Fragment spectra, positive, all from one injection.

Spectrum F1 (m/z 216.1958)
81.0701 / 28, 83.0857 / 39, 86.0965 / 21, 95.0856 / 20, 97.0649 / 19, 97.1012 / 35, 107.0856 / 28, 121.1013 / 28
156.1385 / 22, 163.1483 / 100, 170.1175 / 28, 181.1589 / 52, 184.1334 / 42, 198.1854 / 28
Ion formula C12H26NO2+; adduct and structure open. Confidence 1.00. It comes off at 6.9 min.
Assigned peaks: m/z 81.0701 C6H9+; m/z 83.0857 C6H11+; m/z 86.0965 C5H12N+; m/z 95.0856 C7H11+; m/z 97.0649 C6H9O+; m/z 97.1012 C7H13+; m/z 107.0856 C8H11+; m/z 121.1013 C9H13+ (C3H13NO2 lost); m/z 156.1385 C9H18NO+ (C3H8O lost); m/z 163.1483 C12H19+ (2 H2O + NH3 lost); m/z 181.1589 C12H21O+ (H2O + NH3 lost); m/z 198.1854 C12H24NO+ (H2O lost)

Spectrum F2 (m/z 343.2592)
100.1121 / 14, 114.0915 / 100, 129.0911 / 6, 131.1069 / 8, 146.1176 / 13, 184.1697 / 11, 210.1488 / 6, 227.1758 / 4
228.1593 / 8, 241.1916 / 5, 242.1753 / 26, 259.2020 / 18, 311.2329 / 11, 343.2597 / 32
Ion C18H35N2O4+, likely [M+H]+ of C18H34N2O4; structure open. Class: Fatty Acyls. Confidence 0.99. It comes off at 6.9 min.
Assigned peaks: m/z 100.1121 C6H14N+; m/z 114.0915 C6H12NO+; m/z 129.0911 C7H13O2+; m/z 131.1069 C7H15O2+; m/z 146.1176 C7H16NO2+; m/z 184.1697 C11H22NO+; m/z 210.1488 C12H20NO2+; m/z 228.1593 C12H22NO3+; m/z 241.1916 C13H25N2O2+; m/z 242.1753 C13H24NO3+; m/z 259.2020 C13H27N2O3+ (C5H8O lost); m/z 311.2329 C17H31N2O3+ (CH4O lost); m/z 343.2597 C18H35N2O4+ precursor

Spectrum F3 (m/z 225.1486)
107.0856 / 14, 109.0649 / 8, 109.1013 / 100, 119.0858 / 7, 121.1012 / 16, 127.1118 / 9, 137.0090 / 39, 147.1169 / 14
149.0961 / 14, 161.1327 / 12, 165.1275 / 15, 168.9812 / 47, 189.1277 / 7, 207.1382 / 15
Ion C13H21O3+, likely [M+H]+ of C13H20O3; structure open. Confidence 0.90. It comes off at 6.9 min.
Assigned peaks: m/z 107.0856 C8H11+; m/z 109.0649 C7H9O+; m/z 109.1013 C8H13+; m/z 119.0858 C9H11+; m/z 121.1012 C9H13+; m/z 127.1118 C8H15O+ (C5H6O2 lost); m/z 147.1169 C11H15+ (C2H6O3 lost); m/z 149.0961 C10H13O+ (C3H8O2 lost); m/z 161.1327 C12H17+ (CH2O2 + H2O lost); m/z 165.1275 C11H17O+ (C2H4O2 lost); m/z 189.1277 C13H17O+ (2 H2O lost); m/z 207.1382 C13H19O2+ (H2O lost)

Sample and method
Source given for the study: environmental samples
Acquired on: Q Exactive
Study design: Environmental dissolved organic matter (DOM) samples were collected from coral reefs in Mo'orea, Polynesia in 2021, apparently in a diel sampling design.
Material: reef water dissolved organic matter
Setting: coral reef
Study: Moorea2021 Diel PearlJam Recharge
Tags: Coral reefs, DOM
MassIVE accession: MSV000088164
